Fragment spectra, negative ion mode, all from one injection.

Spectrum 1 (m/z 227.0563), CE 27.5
    mass=72.9931, height=28 C2HO3-
    mass=123.0454, height=48 C7H7O2-
    mass=124.0167, height=11 C6H4O3-•
    mass=133.0298, height=12 C8H5O2- loss of C2H6O4
    mass=137.0246, height=100 C7H5O3- loss of C3H6O3
    mass=138.0326, height=28 C7H6O3-•
    mass=150.0324, height=12 C8H6O3-•
    mass=151.0402, height=97 C8H7O3- loss of C2H4O3
    mass=195.0301, height=52 C9H7O5- loss of CH4O
    mass=212.0327, height=32 C9H8O6-•
Assignment: C10H11O6-; most likely C10H12O6 as [M-H]-. No structure assigned. (p = 1.00).
Structure candidates for C10H12O6 [M-H]-, most likely first: COc1cc(O)c(O)cc1CC(O)C(=O)O (in silico) 0.04; COc1c(O)cc(CC(O)C(=O)O)cc1O (in silico) 0.03; COc1c(CC(O)C(=O)O)ccc(O)c1O (in silico) 0.03; something else 0.90

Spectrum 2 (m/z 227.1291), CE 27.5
    mass=165.1286, height=18 C11H17O- loss of CH2O3
    mass=183.1392, height=100 C11H19O2- loss of CO2
    mass=184.1423, height=3
    mass=227.1292, height=18 C12H19O4- (precursor)
Assignment: The ion is C12H19O4-. Class: Fatty Acyls. (p = 1.00).

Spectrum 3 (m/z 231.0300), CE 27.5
    mass=143.0504, height=100 C10H7O- loss of C2O4
    mass=144.0537, height=3
    mass=187.0402, height=6 C11H7O3- loss of CO2
    mass=231.0299, height=37 C12H7O5- (precursor)
Assignment: C12H7O5-; most likely C12H8O5 as [M-H]-. No structure assigned. Class: Naphthalenes. (p = 0.93).
Structure candidates for C12H8O5 [M-H]-, most likely first: 3-hydroxynaphthalene-2,7-dicarboxylic acid, O=C(O)c1ccc2cc(O)c(C(=O)O)cc2c1 0.07; 2-hydroxynaphthalene-1,6-dicarboxylic acid, O=C(O)c1ccc2c(C(=O)O)c(O)ccc2c1 0.06; 4-hydroxynaphthalene-2,6-dicarboxylic acid, O=C(O)c1cc(O)c2cc(C(=O)O)ccc2c1 (in silico) 0.04; something else 0.83

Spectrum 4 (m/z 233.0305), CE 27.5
    mass=57.0345, height=12 C3H5O-
    mass=59.0139, height=100 C2H3O2-
    mass=71.0139, height=43 C3H3O2-
    mass=73.0292, height=9 C3H5O2-
    mass=75.0087, height=12 C2H3O3-
    mass=83.0138, height=14 C4H3O2-
    mass=99.0090, height=56 C4H3O3-
    mass=111.0090, height=17 C5H3O3-
    mass=129.0195, height=16 C5H5O4-
    mass=190.9876, height=11
Assignment: C8H9O8-; most likely C8H10O8 as [M-H]-. No structure assigned. (p = 0.94).

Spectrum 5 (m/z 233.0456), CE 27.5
    mass=134.0376, height=16 C8H6O2-•
    mass=159.0453, height=15 C10H7O2- loss of C2H2O3
    mass=161.0246, height=47 C9H5O3- loss of C3H4O2
    mass=162.0324, height=100 C9H6O3-•
    mass=175.0402, height=11 C10H7O3- loss of C2H2O2
    mass=177.0559, height=29 C10H9O3- loss of C2O2
    mass=190.0274, height=61 C10H6O4-•
    mass=205.0507, height=49 C11H9O4- loss of CO
    mass=218.0222, height=29 C11H6O5-•
    mass=233.0457, height=95 C12H9O5- (precursor)
Assignment: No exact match. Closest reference: Cytogenin, COc1cc(O)c2c(=O)oc(CO)cc2c1 ([M-H]- 221.0455), shifted by +12.0000 (+C). That gives C12H10O5 ([M-H]-). The scaffold is a hypothesis.

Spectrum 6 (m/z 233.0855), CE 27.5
    mass=59.0139, height=2 C2H3O2-
    mass=79.9570, height=1
    mass=96.9602, height=31 HO4S-
    mass=233.0854, height=100 C10H17O4S- (precursor)
Assignment: C10H17O4S-; most likely C10H18O4S as [M-H]-. No structure assigned. (p = 0.96).
Structure candidates for C10H18O4S [M-H]-, most likely first: [(3E,7E)-deca-3,7-dienyl] hydrogen sulfate, CCC=CCCC=CCCOS(=O)(=O)O 0.11; [(2E)-3,7-dimethylocta-2,6-dienyl] hydrogen sulfate, CC(C)=CCCC(C)=CCOS(=O)(=O)O 0.03; something else 0.86

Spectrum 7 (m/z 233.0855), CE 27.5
    mass=79.9570, height=1
    mass=96.9602, height=51 HO4S-
    mass=233.0854, height=100 C10H17O4S- (precursor)
Assignment: C10H17O4S-; most likely C10H18O4S as [M-H]-. No structure assigned. (p = 0.96).
Structure candidates for C10H18O4S [M-H]-, most likely first: [(3E,7E)-deca-3,7-dienyl] hydrogen sulfate, CCC=CCCC=CCCOS(=O)(=O)O 0.11; [(2E)-3,7-dimethylocta-2,6-dienyl] hydrogen sulfate, CC(C)=CCCC(C)=CCOS(=O)(=O)O 0.03; something else 0.86

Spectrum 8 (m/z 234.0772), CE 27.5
    mass=55.0187, height=5 C3H3O-
    mass=59.0138, height=19 C2H3O2-
    mass=83.0139, height=41 C4H3O2-
    mass=106.0664, height=100 C7H8N-
    mass=144.0820, height=14 C10H10N- loss of C2H2O4
    mass=145.0661, height=3
    mass=148.0395, height=5
    mass=162.0926, height=34 C10H12NO- loss of C2O3
    mass=190.0875, height=68 C11H12NO2- loss of CO2
    mass=234.0773, height=22 C12H12NO4- (precursor)
Assignment: C12H12NO4-; most likely C12H13NO4 as [M-H]-. No structure assigned. (p = 0.97).

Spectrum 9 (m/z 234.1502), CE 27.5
    mass=179.0712, height=1
    mass=204.1522, height=1
    mass=218.1185, height=2 C13H16NO2- loss of CH4
    mass=219.1262, height=1 C13H17NO2-•
    mass=234.1502, height=100 C14H20NO2- (precursor)
Assignment: C14H20NO2-; most likely C14H21NO2 as [M-H]-. No structure assigned. Class: Benzene and substituted derivatives. (p = 0.99).
Structure candidates for C14H21NO2 [M-H]-, most likely first: 2,6-ditert-butyl-4-nitrosophenol, CC(C)(C)c1cc(N=O)cc(C(C)(C)C)c1O 0.48; 1,3-ditert-butyl-5-nitrobenzene, CC(C)(C)c1cc([N+](=O)[O-])cc(C(C)(C)C)c1 0.04; something else 0.48

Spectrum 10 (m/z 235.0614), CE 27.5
    mass=133.0298, height=70 C8H5O2-
    mass=147.0454, height=66 C9H7O2- loss of C3H4O3
    mass=148.0533, height=29 C9H8O2-•
    mass=160.0167, height=55
    mass=175.0402, height=41 C10H7O3- loss of C2H4O2
    mass=176.0480, height=100 C10H8O3-•
    mass=177.0195, height=33 C9H5O4- loss of C3H6O
    mass=191.0715, height=83 C11H11O3- loss of CO2
    mass=220.0377, height=27 C11H8O5-•
    mass=235.0610, height=25 C12H11O5- (precursor)
Assignment: The ion is C12H11O5-. (p = 1.00).

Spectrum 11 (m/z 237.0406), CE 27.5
    mass=59.0138, height=3
    mass=124.0168, height=21 C6H4O3-•
    mass=134.0376, height=6
    mass=139.0402, height=16 C7H7O3- loss of C4H2O3
    mass=149.0247, height=7 C8H5O3- loss of C3H4O3
    mass=150.0325, height=100 C8H6O3-•
    mass=177.0195, height=24 C9H5O4- loss of C2H4O2
    mass=178.0274, height=43 C9H6O4-•
    mass=222.0172, height=33 C10H6O6-•
    mass=237.0402, height=49 C11H9O6- (precursor)
Assignment: The ion is C11H9O6-. (p = 1.00).

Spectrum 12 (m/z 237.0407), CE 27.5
    mass=121.0298, height=3 C7H5O2-
    mass=123.0090, height=3
    mass=135.0090, height=6
    mass=163.0040, height=11
    mass=166.0273, height=100 C8H6O4-•
    mass=177.0196, height=2 C9H5O4- loss of C2H4O2
    mass=194.0222, height=91 C9H6O5-•
    mass=209.0455, height=41 C10H9O5- loss of CO
    mass=222.0172, height=4
    mass=237.0404, height=34 C11H9O6- (precursor)
Assignment: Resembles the [M-H]- spectrum of 4-Hydroxyphenylpyruvate (O=C(O)C(=O)Cc1ccc(O)cc1, m/z 179.0350); the precursor differs by +C2H2O2. Ion C11H9O6-, neutral C11H10O6. The formula is firmer than the structure. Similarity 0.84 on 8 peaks.
